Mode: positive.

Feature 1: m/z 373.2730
81.0708 <18> (C6H9+)
133.1030 <16>
135.1185 <19>
147.1167 <24> (C11H15+)
159.1166 <44> (C12H15+)
161.1323 <24> (C12H17+)
173.1347 <19>
283.1067 <28>
293.0959 <18>
297.1222 <24>
337.2569 <20>
343.1285 <34>
355.2627 <100> (C24H35O2+ (H2O lost))
356.2656 <26>
Ion formula C24H37O3+; adduct and structure open. RT = 2.6 min.
Possible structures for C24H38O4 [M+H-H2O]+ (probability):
- 0.11 3a,7k-chenodeoxy-cholic-acid, CC(CCC(=O)O)C1CCC2C3C(=O)CC4CC(O)CCC4(C)C3CCC12C
- 0.89 other

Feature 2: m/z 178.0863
58.0656 <35> (C3H8N+)
88.0218 <10>
91.0542 <26> (C7H7+ (C3H5NO2 lost))
119.0493 <74> (C8H7O+ (C2H5NO lost))
120.0527 <9>
120.0810 <12> (C8H10N+ (C2H2O2 lost))
134.0617 <8>
135.0682 <13> (C8H9NO+•)
146.0620 <9>
148.0757 <55> (C9H10NO+ (CH2O lost))
150.0932 <8>
155.9748 <12>
172.9548 <8>
178.0865 <100> (C10H12NO2+ (precursor))
Ion formula C10H12NO2+; adduct and structure open. RT = 2.7 min

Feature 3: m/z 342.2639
60.0812 <9> (C3H10N+)
73.0285 <3>
81.0699 <2>
85.0285 <100> (C4H5O2+)
86.0317 <5>
97.1014 <2>
144.1028 <3>
157.0497 <4> (C7H9O4+)
163.1482 <2>
181.1590 <4> (C12H21O+)
240.2318 <20> (C15H30NO+)
283.1894 <10> (C16H27O4+ (C3H9N lost))
284.1927 <3>
342.2637 <39> (C19H36NO4+ (precursor))
CAR 12:1, C19H35NO4, [M+H]+; acylcarnitine by its class-specific fragments. RT = 2.8 min

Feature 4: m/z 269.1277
81.0701 <4> (C6H9+)
95.0864 <3>
196.1152 <7>
211.0900 <8>
225.1037 <4> (C14H13N2O+ (C2H4O lost))
226.1095 <24> (C14H14N2O+•)
227.1169 <6> (C14H15N2O+ (C2H2O lost))
239.0850 <21>
241.1328 <16> (C15H17N2O+ (CO lost))
250.1803 <3>
253.0989 <3>
254.1044 <100> (C15H14N2O2+•)
255.1124 <19> (C15H15N2O2+ (CH2 lost))
269.1277 <46> (C16H17N2O2+ (precursor))
C16H17N2O2+; most likely C16H16N2O2 as [M+H]+. No structure assigned. RT = 2.8 min.
Possible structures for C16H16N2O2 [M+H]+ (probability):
- 0.17 C=C1C=C(C)c2cc3c(C)cc(O)nc3c(O)c2N1C
- 0.08 CC1=CC(C)N2C(=O)C3=C4C(C)=CC(C)N4C(=O)C3=C12
- 0.08 CC1=C(C)CC2=C(C1)C(=O)c1nc(C)c(C)nc1C2=O
- 0.03 CC1(C)C(=O)Nc2cc3c4c([nH]c3cc21)C(=O)CCC4 (in silico)
- 0.64 other

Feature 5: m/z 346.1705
95.0858 <2>
109.1019 <2>
136.0621 <21>
179.1431 <100> (C12H19O+)
180.1462 <13>
255.1788 <9> (C15H27OS+ (CHNO4 lost))
283.1706 <6>
316.1460 <2>
346.1743 <9>
Ion formula C16H28NO5S+; adduct and structure open. RT = 2.8 min

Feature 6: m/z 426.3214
107.0867 <4> (C8H11+)
145.1017 <4> (C11H13+)
147.1169 <4> (C11H15+)
159.1167 <5> (C12H15+)
199.1485 <4> (C15H19+)
213.1639 <8> (C16H21+)
245.1533 <5>
247.1690 <4>
319.2419 <5>
337.2515 <7> (C24H33O+ (H11NO4 lost))
355.2629 <100> (C24H35O2+ (H9NO3 lost))
356.2664 <32>
373.2737 <38> (C24H37O3+ (2 H2O + NH3 lost))
374.2768 <15>
Neutral formula C24H40O5 ([M+NH4]+); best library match cholic acid, SMILES CC(CCC(=O)O)C1CCC2C3C(O)CC4CC(O)CCC4(C)C3CC(O)C12C. RT = 2.8 min

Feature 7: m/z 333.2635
57.0703 <54> (C4H9+)
67.0545 <61> (C5H7+)
69.0701 <38> (C5H9+)
81.0700 <91> (C6H9+)
85.1014 <37> (C6H13+)
95.0856 <77> (C7H11+)
109.1013 <47> (C8H13+)
113.0960 <36> (C7H13O+)
121.1015 <31> (C9H13+)
127.1120 <37> (C8H15O+)
133.1012 <30> (C10H13+)
135.1167 <31> (C10H15+)
279.2313 <100> (C18H31O2+ (3 H2O lost))
280.2338 <28>
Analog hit: FA 18:1;O2 | [M+H]+ | delta +18.0106 | +H2O. That gives C18H37O5+. Likely change: water added: a hydrated form, or a less dehydrated ion of the same compound. Treat the relationship as a lead only. RT = 2.9 min

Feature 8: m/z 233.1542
81.0706 <4>
83.0856 <31> (C6H11+)
88.0223 <13>
93.0708 <9> (C7H9+)
95.0865 <7> (C7H11+)
121.0649 <100> (C8H9O+)
122.0696 <11>
135.0822 <10>
179.1078 <6> (C11H15O2+ (C4H6 lost))
193.9328 <7>
211.9437 <8>
215.1429 <34> (C15H19O+ (H2O lost))
216.1484 <4>
233.1535 <30> (C15H21O2+ (precursor))
Ion formula C15H21O2+; adduct and structure open. RT = 2.9 min

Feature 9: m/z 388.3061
60.0816 <9> (C3H10N+)
69.0708 <3>
85.0285 <100> (C4H5O2+)
86.0325 <3>
103.0400 <3>
120.9674 <3>
144.1036 <2>
145.0410 <3>
145.0515 <9>
283.9120 <2>
297.1269 <3>
325.1220 <4>
357.1489 <2>
388.3059 <51> (C21H42NO5+ (precursor))
CAR 14:0;O, C21H41NO5, [M+H]+; acylcarnitine by its class-specific fragments. The places of the oxygens and of any double bond are not determined. RT = 3.0 min

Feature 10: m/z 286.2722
56.0503 <5> (C3H6N+)
57.0707 <6> (C4H9+)
81.0704 <5> (C6H9+)
83.0859 <3>
86.0608 <6> (C4H8NO+)
88.0764 <3>
95.0862 <3>
100.0767 <9> (C5H10NO+)
238.2565 <7>
250.2560 <5>
268.2363 <6>
268.2629 <100> (C17H34NO+ (H2O lost))
269.2664 <25>
286.2740 <19> (C17H36NO2+ (precursor))
Ion formula C17H36NO2+; adduct and structure open. RT = 3.1 min

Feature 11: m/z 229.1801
57.0340 <31> (C3H5O+)
57.0703 <46> (C4H9+)
67.0551 <14> (C5H7+)
69.0706 <11> (C5H9+)
71.0858 <74> (C5H11+)
81.0699 <45> (C6H9+)
85.1013 <47> (C6H13+)
89.0605 <15>
95.0855 <46> (C7H11+)
103.0764 <12> (C5H11O2+)
155.1432 <31> (C10H19O+ (C3H6O2 lost))
173.1562 <18>
196.0949 <6>
229.1795 <100> (C13H25O3+ (precursor))
Ion formula C13H25O3+; adduct and structure open. RT = 3.1 min

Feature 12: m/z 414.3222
60.0816 <12> (C3H10N+)
67.0550 <4>
69.0706 <3>
81.0706 <5> (C6H9+)
83.0862 <3>
85.0284 <100> (C4H5O2+)
86.0323 <3>
95.0863 <3>
97.1018 <3>
119.0857 <67> (C9H11+)
145.0510 <8>
274.9516 <2>
308.1048 <2>
414.3211 <61> (C23H44NO5+ (precursor))
Lipid: CAR 16:1;O (C23H43NO5, [M+H]+). RT = 3.1 min

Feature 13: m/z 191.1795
69.0701 <9> (C5H9+)
83.0855 <14> (C6H11+)
93.0699 <9> (C7H9+ (C7H14 lost))
95.0855 <9> (C7H11+ (C7H12 lost))
105.9630 <49>
107.0856 <24> (C8H11+ (C6H12 lost))
107.9598 <37>
121.1012 <27> (C9H13+ (C5H10 lost))
135.1169 <100> (C10H15+ (C4H8 lost))
136.1206 <13>
149.1326 <9> (C11H17+ (C3H6 lost))
149.9548 <10>
167.9655 <9>
191.1796 <27> (C14H23+ (precursor))
Ion formula C14H23+; adduct and structure open. RT = 3.1 min

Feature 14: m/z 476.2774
62.0604 <25> (C2H8NO+)
67.0551 <16> (C5H7+)
79.0551 <11> (C6H7+)
81.0700 <24> (C6H9+)
86.0972 <10>
93.0699 <22> (C7H9+)
95.0855 <24> (C7H11+)
107.0860 <17> (C8H11+)
109.1023 <14> (C8H13+)
119.0855 <29> (C9H11+)
121.1027 <16>
243.2138 <10>
335.2575 <100> (C21H35O3+)
336.2611 <29>
Lipid: LPE 18:3 (C23H42NO7P, [M+H]+). RT = 3.2 min

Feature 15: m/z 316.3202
57.0703 <6> (C4H9+)
69.0705 <2> (C5H9+)
70.0654 <6>
71.0856 <4> (C5H11+)
79.0551 <1>
85.1019 <3> (C6H13+)
88.0756 <14>
93.0702 <1>
95.0862 <1>
105.0708 <1>
106.0862 <29>
119.0859 <1>
240.1022 <1>
316.3203 <100> (C19H42NO2+ (precursor))
Ion formula C19H42NO2+; adduct and structure open. RT = 3.3 min

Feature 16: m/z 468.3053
60.0816 <4> (C3H10N+)
86.0973 <14> (C5H12N+)
104.1069 <77> (C5H14NO+)
105.1109 <2>
125.0014 <5>
184.0734 <100> (C5H15NO4P+)
185.0790 <7>
285.2456 <3>
450.3061 <6>
468.3082 <13> (C22H47NO7P+ (precursor))
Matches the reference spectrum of LPC 14:0: C22H47NO7P, ion [M]+. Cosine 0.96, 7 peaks. RT = 3.3 min

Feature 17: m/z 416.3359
60.0812 <10> (C3H10N+)
85.0284 <100> (C4H5O2+)
86.0318 <6>
103.0399 <4> (C4H7O3+)
119.0858 <12> (C9H11+)
120.0891 <6>
144.1038 <4>
145.0500 <7> (C6H9O4+)
416.3367 <49> (C23H46NO5+ (precursor))
Fragments are those of a acylcarnitine. Mass fits CAR 16:0;O, C23H45NO5, as [M+H]+. RT = 3.3 min

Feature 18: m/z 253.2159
55.0546 <41> (C4H7+)
57.0703 <37> (C4H9+)
67.0546 <36> (C5H7+)
69.0701 <93> (C5H9+)
81.0700 <66> (C6H9+)
83.0855 <100> (C6H11+)
95.0855 <76> (C7H11+)
97.1012 <90> (C7H13+)
109.1011 <46> (C8H13+)
121.1013 <49> (C9H13+)
135.1168 <41> (C10H15+)
161.1346 <30>
217.1951 <60> (C16H25+ (2 H2O lost))
235.2050 <42> (C16H27O+ (H2O lost))
Ion formula C16H29O2+; adduct and structure open. RT = 3.4 min

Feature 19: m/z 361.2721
67.0545 <100> (C5H7+)
69.0701 <49> (C5H9+)
79.0543 <73> (C6H7+)
81.0700 <91> (C6H9+)
91.0541 <96> (C7H7+)
93.0698 <95> (C7H9+)
95.0854 <91> (C7H11+)
105.0699 <63> (C8H9+)
107.0855 <47> (C8H11+)
119.0856 <80> (C9H11+)
121.1012 <43> (C9H13+)
129.0547 <47> (C6H9O3+)
133.1012 <46> (C10H13+)
361.2730 <44> (C23H37O3+ (precursor))
Ion formula C23H37O3+; adduct and structure open. RT = 3.4 min

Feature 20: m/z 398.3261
60.0811 <14> (C3H10N+)
85.0284 <100> (C4H5O2+)
86.0318 <5>
144.1019 <3>
339.2531 <3>
398.3264 <39> (C23H44NO4+ (precursor))
Ion formula C23H44NO4+; adduct and structure open. RT = 3.5 min

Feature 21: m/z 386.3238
59.0495 <10> (C3H7O+)
60.0811 <11> (C3H10N+)
85.0285 <100> (C4H5O2+)
86.0317 <5>
86.0963 <2>
95.0852 <2>
117.0910 <2>
144.1023 <2>
327.2537 <5> (C19H35O4+ (C3H9N lost))
386.3263 <45> (C22H44NO4+ (precursor))
Ion formula C22H44NO4+; adduct and structure open. Class: Fatty Acyls. RT = 3.6 min

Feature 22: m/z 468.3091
57.0703 <13> (C4H9+)
62.0604 <32> (C2H8NO+)
71.0858 <10> (C5H11+)
81.0705 <4>
83.0863 <5> (C6H11+)
85.1019 <7> (C6H13+)
95.0865 <7> (C7H11+)
104.1071 <12> (C5H14NO+)
155.0123 <7>
184.0762 <11> (C12H10NO+)
296.2930 <9> (C19H38NO+)
327.2887 <100> (C20H39O3+)
328.2920 <28>
407.2621 <4>
Ion formula C22H47NO7P+; adduct and structure open. RT = 3.9 min

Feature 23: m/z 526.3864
60.0812 <4>
86.0965 <11> (C5H12N+)
104.1070 <100> (C5H14NO+)
105.1103 <6>
125.0000 <3>
184.0735 <19> (C5H15NO4P+)
185.0770 <3>
526.3869 <15> (C26H57NO7P+ (precursor))
Ion formula C26H57NO7P+; adduct and structure open. Class: Glycerophospholipids. RT = 4.0 min

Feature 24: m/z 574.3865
60.0816 <3>
86.0965 <11> (C5H12N+)
104.1070 <19> (C5H14NO+)
125.0015 <5>
184.0512 <3>
184.0735 <100> (C5H15NO4P+)
185.0769 <5>
391.3286 <2>
LPC 22:3, C30H56NO7P, [M+H]+; lysophosphatidylcholine by its class-specific fragments. RT = 4.2 min

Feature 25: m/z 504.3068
71.0863 <7>
86.0973 <6>
120.9664 <22>
145.9995 <7> (C4H5NO3P+)
176.9944 <6>
195.0032 <19> (C3H9NaO6P+)
341.3051 <32> (C21H41O3+)
342.3145 <8>
363.2930 <6>
443.2519 <22> (C21H41NaO6P+ (C2H7NO lost))
444.2639 <7>
461.2643 <100> (C21H43NaO7P+ (C2H5N lost))
462.2675 <28>
504.3045 <22> (C23H48NNaO7P+ (precursor))
Tentative: LPE 18:0 (C23H48NO7P, [M+Na]+). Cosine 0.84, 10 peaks. RT = 4.2 min

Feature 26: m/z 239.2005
55.0552 <31> (C4H7+)
57.0704 <30> (C4H9+)
69.0702 <71> (C5H9+)
81.0708 <41> (C6H9+)
83.0857 <100> (C6H11+)
95.0866 <65> (C7H11+)
97.1012 <86> (C7H13+)
109.1013 <95> (C8H13+)
111.1182 <40>
123.1185 <97>
147.1171 <41>
179.1796 <71> (C13H23+ (C2H4O2 lost))
203.1797 <83> (C15H23+ (2 H2O lost))
221.1901 <79> (C15H25O+ (H2O lost))
Ion formula C15H27O2+; adduct and structure open. RT = 4.2 min

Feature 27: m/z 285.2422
57.0340 <29> (C3H5O+)
57.0704 <71> (C4H9+)
67.0546 <11> (C5H7+)
69.0702 <18> (C5H9+)
71.0858 <56> (C5H11+)
81.0700 <24> (C6H9+)
83.0856 <12> (C6H11+)
85.1012 <33> (C6H13+)
95.0855 <39> (C7H11+)
97.1012 <10> (C7H13+)
109.1013 <21> (C8H13+)
123.1170 <9> (C9H15+)
229.2162 <10> (C14H29O2+ (C3H4O lost))
285.2419 <100> (C17H33O3+ (precursor))
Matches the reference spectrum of MG 14:0: C17H34O4, ion [M+H-H2O]+. RT = 4.3 min

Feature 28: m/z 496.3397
60.0812 <4> (C3H10N+)
86.0965 <16> (C5H12N+)
104.1070 <77> (C5H14NO+)
105.1104 <5>
125.0001 <5> (C2H6O4P+)
184.0736 <100> (C5H15NO4P+)
185.0771 <6>
355.3209 <6> (C22H43O3+)
478.3293 <5> (C24H49NO6P+ (H2O lost))
496.3401 <12> (C24H51NO7P+ (precursor))
Ion formula C24H51NO7P+; adduct and structure open. RT = 4.4 min

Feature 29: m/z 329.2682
67.0546 <54> (C5H7+)
69.0702 <71> (C5H9+)
81.0700 <95> (C6H9+)
83.0857 <80> (C6H11+)
93.0699 <38> (C7H9+)
95.0856 <72> (C7H11+)
97.1012 <58> (C7H13+)
107.0856 <38> (C8H11+)
121.1013 <100> (C9H13+)
123.1171 <40> (C9H15+)
135.1170 <95> (C10H15+)
219.2109 <71> (C16H27+)
237.2211 <58> (C16H29O+ (C3H8O3 lost))
311.2575 <55> (C19H35O3+ (H2O lost))
C19H37O4+; most likely C19H36O4 as [M+H]+. No structure assigned. RT = 4.5 min

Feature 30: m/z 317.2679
57.0703 <67> (C4H9+)
67.0546 <30> (C5H7+)
69.0702 <69> (C5H9+)
71.0858 <68> (C5H11+)
81.0700 <72> (C6H9+)
83.0856 <49> (C6H11+)
85.1012 <35> (C6H13+)
95.0855 <100> (C7H11+)
97.1012 <41> (C7H13+)
109.1012 <56> (C8H13+)
111.1169 <32> (C8H15+)
123.1170 <36> (C9H15+)
299.2572 <80> (C18H35O3+ (H2O lost))
300.2617 <18>
[M+H]+ of MG 15:0, C18H36O4. RT = 4.6 min

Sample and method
Source: Mus musculus
MS platform: Q-Exactive
Preparation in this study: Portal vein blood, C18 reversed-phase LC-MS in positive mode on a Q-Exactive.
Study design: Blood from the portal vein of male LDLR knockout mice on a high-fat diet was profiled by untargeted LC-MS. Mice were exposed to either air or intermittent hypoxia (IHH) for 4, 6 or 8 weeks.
Sample metadata: medium: high-fat diet; genotype: LDLR knockout; method: C18 reversed-phase, positive mode, Q-Exactive; time: 6 weeks; latitude and longitude as deposited: 32.84 N, 117.26 W; treatment: intermittent hypoxia (IHH); material: portal vein blood
Title: Mouse Blood Metabolites
